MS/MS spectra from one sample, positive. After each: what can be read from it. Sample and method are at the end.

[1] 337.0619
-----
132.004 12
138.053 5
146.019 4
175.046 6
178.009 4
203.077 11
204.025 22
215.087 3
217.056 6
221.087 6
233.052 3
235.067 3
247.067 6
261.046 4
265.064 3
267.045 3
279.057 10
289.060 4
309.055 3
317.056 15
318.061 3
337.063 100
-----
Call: No annotation. tR 176 s.

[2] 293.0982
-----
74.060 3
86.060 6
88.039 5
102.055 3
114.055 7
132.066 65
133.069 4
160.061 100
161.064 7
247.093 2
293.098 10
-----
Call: C10H16N2O8, seen as [M+H]+. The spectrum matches EDTA, O=C(O)CN(CCN(CC(=O)O)CC(=O)O)CC(=O)O (MSI level 2). tR 197 s.
Peaks:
- 293.098 C10H17N2O8+ precursor
- 247.093 C9H15N2O6+ (CH2O2 lost)
- 160.061 C6H10NO4+
- 132.066 C5H10NO3+
- 114.055 C5H8NO2+
- 102.055 C4H8NO2+
- 88.039 C3H6NO2+
- 86.060 C4H8NO+
- 74.060 C3H8NO+

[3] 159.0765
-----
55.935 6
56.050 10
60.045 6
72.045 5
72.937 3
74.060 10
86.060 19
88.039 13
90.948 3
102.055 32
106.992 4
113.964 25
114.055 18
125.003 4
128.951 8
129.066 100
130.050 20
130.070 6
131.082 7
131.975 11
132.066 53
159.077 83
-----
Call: Composition C6H11N2O3+; not identified further. tR 172 s.
Peaks:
- 159.077 C6H11N2O3+ precursor
- 132.066 C5H10NO3+ (HCN lost)
- 131.082 C5H11N2O2+ (CO lost)
- 130.050 C5H8NO3+ (CH3N lost)
- 129.066 C5H9N2O2+ (CH2O lost)
- 114.055 C5H8NO2+ (CH3NO lost)
- 102.055 C4H8NO2+ (C2H3NO lost)
- 88.039 C3H6NO2+ (C3H5NO lost)
- 86.060 C4H8NO+ (C2H3NO2 lost)
- 74.060 C3H8NO+ (C3H3NO2 lost)
- 72.045 C3H6NO+ (C3H5NO2 lost)
- 60.045 C2H6NO+ (C4H5NO2 lost)
- 56.050 C3H6N+

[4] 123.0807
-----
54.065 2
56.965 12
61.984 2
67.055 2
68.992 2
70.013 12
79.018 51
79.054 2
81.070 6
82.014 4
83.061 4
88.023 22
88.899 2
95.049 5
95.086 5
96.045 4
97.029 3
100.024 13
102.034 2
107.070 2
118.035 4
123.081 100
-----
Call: C8H11O+; most likely C8H10O as [M+H]+. No structure assigned. tR 214 s.
Peaks:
- 123.081 C8H11O+ precursor
- 95.086 C7H11+ (CO lost)
- 95.049 C6H7O+ (C2H4 lost)
- 81.070 C6H9+ (C2H2O lost)
- 79.054 C6H7+ (C2H4O lost)
- 79.018 C5H3O+ (C3H8 lost)
- 67.055 C5H7+ (C3H4O lost)

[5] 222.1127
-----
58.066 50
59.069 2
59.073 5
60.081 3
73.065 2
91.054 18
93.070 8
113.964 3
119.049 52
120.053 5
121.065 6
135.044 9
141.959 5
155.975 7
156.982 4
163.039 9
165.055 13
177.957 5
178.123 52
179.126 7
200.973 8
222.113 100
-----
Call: Composition C12H16NO3+; not identified further. tR 222 s.
Peaks:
- 222.113 C12H16NO3+ precursor
- 178.123 C11H16NO+ (CO2 lost)
- 165.055 C9H9O3+ (C3H7N lost)
- 163.039 C9H7O3+ (C3H9N lost)
- 135.044 C8H7O2+ (C4H9NO lost)
- 121.065 C8H9O+
- 119.049 C8H7O+
- 93.070 C7H9+
- 91.054 C7H7+
- 73.065 C4H9O+
- 60.081 C3H10N+
- 58.066 C3H8N+

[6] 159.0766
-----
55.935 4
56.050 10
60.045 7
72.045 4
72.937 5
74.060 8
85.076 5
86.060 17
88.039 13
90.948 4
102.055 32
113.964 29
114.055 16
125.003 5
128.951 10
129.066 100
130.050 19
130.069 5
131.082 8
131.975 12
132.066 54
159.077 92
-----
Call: Composition C6H11N2O3+; not identified further. tR 185 s.
Peaks:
- 159.077 C6H11N2O3+ precursor
- 132.066 C5H10NO3+ (HCN lost)
- 131.082 C5H11N2O2+ (CO lost)
- 130.050 C5H8NO3+ (CH3N lost)
- 129.066 C5H9N2O2+ (CH2O lost)
- 114.055 C5H8NO2+ (CH3NO lost)
- 102.055 C4H8NO2+ (C2H3NO lost)
- 88.039 C3H6NO2+ (C3H5NO lost)
- 86.060 C4H8NO+ (C2H3NO2 lost)
- 85.076 C4H9N2+ (C2H2O3 lost)
- 74.060 C3H8NO+ (C3H3NO2 lost)
- 60.045 C2H6NO+ (C4H5NO2 lost)
- 56.050 C3H6N+

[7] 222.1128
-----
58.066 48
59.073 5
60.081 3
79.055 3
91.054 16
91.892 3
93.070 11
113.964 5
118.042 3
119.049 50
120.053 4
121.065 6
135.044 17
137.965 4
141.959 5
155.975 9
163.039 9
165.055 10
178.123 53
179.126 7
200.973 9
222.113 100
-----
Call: Composition C12H16NO3+; not identified further. tR 212 s.
Peaks:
- 222.113 C12H16NO3+ precursor
- 178.123 C11H16NO+ (CO2 lost)
- 165.055 C9H9O3+ (C3H7N lost)
- 163.039 C9H7O3+ (C3H9N lost)
- 135.044 C8H7O2+ (C4H9NO lost)
- 121.065 C8H9O+
- 119.049 C8H7O+
- 93.070 C7H9+
- 91.054 C7H7+
- 79.055 C6H7+
- 60.081 C3H10N+
- 58.066 C3H8N+

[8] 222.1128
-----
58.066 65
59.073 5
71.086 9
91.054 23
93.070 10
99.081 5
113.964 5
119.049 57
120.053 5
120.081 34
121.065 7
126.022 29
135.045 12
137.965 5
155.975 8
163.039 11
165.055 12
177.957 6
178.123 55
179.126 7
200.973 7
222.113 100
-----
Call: Composition C12H16NO3+; not identified further. tR 190 s.
Peaks:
- 222.113 C12H16NO3+ precursor
- 178.123 C11H16NO+ (CO2 lost)
- 165.055 C9H9O3+ (C3H7N lost)
- 163.039 C9H7O3+ (C3H9N lost)
- 135.045 C8H7O2+ (C4H9NO lost)
- 121.065 C8H9O+
- 120.081 C8H10N+
- 119.049 C8H7O+
- 99.081 C6H11O+
- 93.070 C7H9+
- 91.054 C7H7+
- 71.086 C5H11+
- 58.066 C3H8N+

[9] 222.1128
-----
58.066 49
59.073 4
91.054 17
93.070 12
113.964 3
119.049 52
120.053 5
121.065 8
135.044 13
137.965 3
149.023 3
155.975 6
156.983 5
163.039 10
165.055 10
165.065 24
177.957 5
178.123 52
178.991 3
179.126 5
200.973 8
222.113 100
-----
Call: Composition C12H16NO3+; not identified further. tR 177 s.
Peaks:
- 222.113 C12H16NO3+ precursor
- 178.123 C11H16NO+ (CO2 lost)
- 165.055 C9H9O3+ (C3H7N lost)
- 163.039 C9H7O3+ (C3H9N lost)
- 149.023 C8H5O3+ (C4H11N lost)
- 135.044 C8H7O2+ (C4H9NO lost)
- 121.065 C8H9O+
- 119.049 C8H7O+
- 93.070 C7H9+
- 91.054 C7H7+
- 58.066 C3H8N+

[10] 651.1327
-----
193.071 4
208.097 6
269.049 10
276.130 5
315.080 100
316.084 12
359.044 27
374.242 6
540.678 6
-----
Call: No annotation. tR 202 s.

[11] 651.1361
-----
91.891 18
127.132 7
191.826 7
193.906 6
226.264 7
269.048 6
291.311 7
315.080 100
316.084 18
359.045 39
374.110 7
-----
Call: No annotation. tR 188 s.

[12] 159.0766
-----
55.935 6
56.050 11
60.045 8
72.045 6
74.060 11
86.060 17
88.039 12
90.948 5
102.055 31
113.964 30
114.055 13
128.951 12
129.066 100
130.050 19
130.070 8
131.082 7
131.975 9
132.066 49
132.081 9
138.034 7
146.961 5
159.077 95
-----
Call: Composition C6H11N2O3+; not identified further. tR 207 s.
Peaks:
- 159.077 C6H11N2O3+ precursor
- 132.066 C5H10NO3+ (HCN lost)
- 131.082 C5H11N2O2+ (CO lost)
- 130.050 C5H8NO3+ (CH3N lost)
- 129.066 C5H9N2O2+ (CH2O lost)
- 114.055 C5H8NO2+ (CH3NO lost)
- 102.055 C4H8NO2+ (C2H3NO lost)
- 88.039 C3H6NO2+ (C3H5NO lost)
- 86.060 C4H8NO+ (C2H3NO2 lost)
- 74.060 C3H8NO+ (C3H3NO2 lost)
- 72.045 C3H6NO+ (C3H5NO2 lost)
- 60.045 C2H6NO+ (C4H5NO2 lost)
- 56.050 C3H6N+

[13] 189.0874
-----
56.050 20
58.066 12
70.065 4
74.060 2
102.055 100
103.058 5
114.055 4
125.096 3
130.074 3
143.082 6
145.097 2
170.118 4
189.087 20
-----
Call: Composition C7H13N2O4+; not identified further. Class: Carboxylic acids and derivatives. May be an in-source fragment. tR 208 s.
Peaks:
- 189.087 C7H13N2O4+ precursor
- 143.082 C6H11N2O2+ (CH2O2 lost)
- 102.055 C4H8NO2+ (C3H5NO2 lost)
- 70.065 C4H8N+
- 58.066 C3H8N+
- 56.050 C3H6N+

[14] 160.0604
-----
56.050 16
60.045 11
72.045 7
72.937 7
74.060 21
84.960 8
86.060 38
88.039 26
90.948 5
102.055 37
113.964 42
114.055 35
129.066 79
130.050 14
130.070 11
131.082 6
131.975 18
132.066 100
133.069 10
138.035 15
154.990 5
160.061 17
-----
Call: Composition C6H10NO4+; not identified further. May be an in-source fragment. tR 181 s.
Peaks:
- 160.061 C6H10NO4+ precursor
- 132.066 C5H10NO3+ (CO lost)
- 130.050 C5H8NO3+ (CH2O lost)
- 114.055 C5H8NO2+ (CH2O2 lost)
- 102.055 C4H8NO2+ (C2H2O2 lost)
- 88.039 C3H6NO2+ (C3H4O2 lost)
- 86.060 C4H8NO+ (C2H2O3 lost)
- 74.060 C3H8NO+ (C3H2O3 lost)
- 72.045 C3H6NO+ (C3H4O3 lost)
- 60.045 C2H6NO+
- 56.050 C3H6N+

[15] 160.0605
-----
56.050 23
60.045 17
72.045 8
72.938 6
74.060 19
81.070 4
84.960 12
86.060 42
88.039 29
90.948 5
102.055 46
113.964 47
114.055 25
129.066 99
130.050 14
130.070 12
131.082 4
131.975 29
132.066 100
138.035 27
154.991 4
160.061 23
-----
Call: Composition C6H10NO4+; not identified further. May be an in-source fragment. tR 204 s.
Peaks:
- 160.061 C6H10NO4+ precursor
- 132.066 C5H10NO3+ (CO lost)
- 130.050 C5H8NO3+ (CH2O lost)
- 114.055 C5H8NO2+ (CH2O2 lost)
- 102.055 C4H8NO2+ (C2H2O2 lost)
- 88.039 C3H6NO2+ (C3H4O2 lost)
- 86.060 C4H8NO+ (C2H2O3 lost)
- 74.060 C3H8NO+ (C3H2O3 lost)
- 72.045 C3H6NO+ (C3H4O3 lost)
- 60.045 C2H6NO+
- 56.050 C3H6N+

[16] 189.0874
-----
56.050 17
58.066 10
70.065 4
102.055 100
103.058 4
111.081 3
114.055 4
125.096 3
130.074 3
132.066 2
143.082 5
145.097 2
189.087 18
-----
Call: Composition C7H13N2O4+; not identified further. May be an in-source fragment. tR 218 s.
Peaks:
- 189.087 C7H13N2O4+ precursor
- 143.082 C6H11N2O2+ (CH2O2 lost)
- 102.055 C4H8NO2+ (C3H5NO2 lost)
- 58.066 C3H8N+
- 56.050 C3H6N+

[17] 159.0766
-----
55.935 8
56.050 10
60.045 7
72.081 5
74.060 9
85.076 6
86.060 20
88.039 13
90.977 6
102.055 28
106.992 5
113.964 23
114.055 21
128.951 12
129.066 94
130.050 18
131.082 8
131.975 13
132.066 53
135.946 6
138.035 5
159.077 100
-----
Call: Composition C6H11N2O3+; not identified further. tR 218 s.
Peaks:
- 159.077 C6H11N2O3+ precursor
- 132.066 C5H10NO3+ (HCN lost)
- 131.082 C5H11N2O2+ (CO lost)
- 130.050 C5H8NO3+ (CH3N lost)
- 129.066 C5H9N2O2+ (CH2O lost)
- 114.055 C5H8NO2+ (CH3NO lost)
- 102.055 C4H8NO2+ (C2H3NO lost)
- 88.039 C3H6NO2+ (C3H5NO lost)
- 86.060 C4H8NO+ (C2H3NO2 lost)
- 85.076 C4H9N2+ (C2H2O3 lost)
- 74.060 C3H8NO+ (C3H3NO2 lost)
- 72.081 C4H10N+ (C2HNO3 lost)
- 60.045 C2H6NO+ (C4H5NO2 lost)
- 56.050 C3H6N+

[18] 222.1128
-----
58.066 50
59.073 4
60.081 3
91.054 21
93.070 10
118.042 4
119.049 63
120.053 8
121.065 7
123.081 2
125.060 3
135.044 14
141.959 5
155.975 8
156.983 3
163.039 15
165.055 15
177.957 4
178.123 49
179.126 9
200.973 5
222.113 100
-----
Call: Composition C12H16NO3+; not identified further. tR 200 s.
Peaks:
- 222.113 C12H16NO3+ precursor
- 178.123 C11H16NO+ (CO2 lost)
- 165.055 C9H9O3+ (C3H7N lost)
- 163.039 C9H7O3+ (C3H9N lost)
- 135.044 C8H7O2+ (C4H9NO lost)
- 125.060 C7H9O2+ (C5H7NO lost)
- 121.065 C8H9O+
- 119.049 C8H7O+
- 93.070 C7H9+
- 91.054 C7H7+
- 60.081 C3H10N+
- 58.066 C3H8N+

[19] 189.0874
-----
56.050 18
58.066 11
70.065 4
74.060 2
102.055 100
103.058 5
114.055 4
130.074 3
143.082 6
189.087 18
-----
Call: Composition C7H13N2O4+; not identified further. Class: Carboxylic acids and derivatives. May be an in-source fragment. tR 184 s.
Peaks:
- 189.087 C7H13N2O4+ precursor
- 143.082 C6H11N2O2+ (CH2O2 lost)
- 102.055 C4H8NO2+ (C3H5NO2 lost)
- 70.065 C4H8N+
- 58.066 C3H8N+
- 56.050 C3H6N+

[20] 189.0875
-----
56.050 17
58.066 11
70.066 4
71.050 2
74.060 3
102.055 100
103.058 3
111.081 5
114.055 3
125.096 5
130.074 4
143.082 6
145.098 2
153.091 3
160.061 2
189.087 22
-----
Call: Composition C7H13N2O4+; not identified further. Class: Carboxylic acids and derivatives. May be an in-source fragment. tR 229 s.
Peaks:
- 189.087 C7H13N2O4+ precursor
- 143.082 C6H11N2O2+ (CH2O2 lost)
- 102.055 C4H8NO2+ (C3H5NO2 lost)
- 70.066 C4H8N+
- 58.066 C3H8N+
- 56.050 C3H6N+

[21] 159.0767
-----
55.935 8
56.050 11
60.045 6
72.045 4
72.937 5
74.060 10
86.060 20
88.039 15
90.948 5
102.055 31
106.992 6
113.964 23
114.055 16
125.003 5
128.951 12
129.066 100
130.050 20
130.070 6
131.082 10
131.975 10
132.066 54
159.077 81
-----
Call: Composition C6H11N2O3+; not identified further. tR 195 s.
Peaks:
- 159.077 C6H11N2O3+ precursor
- 132.066 C5H10NO3+ (HCN lost)
- 131.082 C5H11N2O2+ (CO lost)
- 130.050 C5H8NO3+ (CH3N lost)
- 129.066 C5H9N2O2+ (CH2O lost)
- 114.055 C5H8NO2+ (CH3NO lost)
- 102.055 C4H8NO2+ (C2H3NO lost)
- 88.039 C3H6NO2+ (C3H5NO lost)
- 86.060 C4H8NO+ (C2H3NO2 lost)
- 74.060 C3H8NO+ (C3H3NO2 lost)
- 72.045 C3H6NO+ (C3H5NO2 lost)
- 60.045 C2H6NO+ (C4H5NO2 lost)
- 56.050 C3H6N+

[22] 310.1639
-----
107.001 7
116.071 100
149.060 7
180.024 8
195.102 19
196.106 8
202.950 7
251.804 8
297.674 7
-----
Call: Unknown. tR 221 s.

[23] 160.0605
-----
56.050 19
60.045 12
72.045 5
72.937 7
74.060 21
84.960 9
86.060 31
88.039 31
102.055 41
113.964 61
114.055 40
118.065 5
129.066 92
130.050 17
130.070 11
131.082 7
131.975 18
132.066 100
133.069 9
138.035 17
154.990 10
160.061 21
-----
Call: Composition C6H10NO4+; not identified further. May be an in-source fragment. tR 192 s.
Peaks:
- 160.061 C6H10NO4+ precursor
- 132.066 C5H10NO3+ (CO lost)
- 130.050 C5H8NO3+ (CH2O lost)
- 114.055 C5H8NO2+ (CH2O2 lost)
- 102.055 C4H8NO2+ (C2H2O2 lost)
- 88.039 C3H6NO2+ (C3H4O2 lost)
- 86.060 C4H8NO+ (C2H2O3 lost)
- 74.060 C3H8NO+ (C3H2O3 lost)
- 72.045 C3H6NO+ (C3H4O3 lost)
- 60.045 C2H6NO+
- 56.050 C3H6N+

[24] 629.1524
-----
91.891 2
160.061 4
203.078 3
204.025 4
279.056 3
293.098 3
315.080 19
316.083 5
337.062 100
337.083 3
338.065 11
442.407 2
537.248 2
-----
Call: Not annotated. tR 220 s.

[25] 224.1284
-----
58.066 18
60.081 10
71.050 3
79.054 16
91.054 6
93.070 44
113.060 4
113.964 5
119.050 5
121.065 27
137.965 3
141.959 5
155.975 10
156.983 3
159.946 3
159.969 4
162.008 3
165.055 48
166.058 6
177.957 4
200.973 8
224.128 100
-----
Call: Composition C12H18NO3+; not identified further. tR 188 s.
Peaks:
- 224.128 C12H18NO3+ precursor
- 165.055 C9H9O3+ (C3H9N lost)
- 121.065 C8H9O+
- 119.050 C8H7O+
- 113.060 C6H9O2+
- 93.070 C7H9+
- 91.054 C7H7+
- 79.054 C6H7+
- 71.050 C4H7O+
- 60.081 C3H10N+
- 58.066 C3H8N+

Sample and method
Source: Rattus norvegicus
Acquired on: Q Exactive
Sex: male
Data set: Nicotine Feeding Response Metabolomics
Keywords: nicotine, untargetted metabolomics
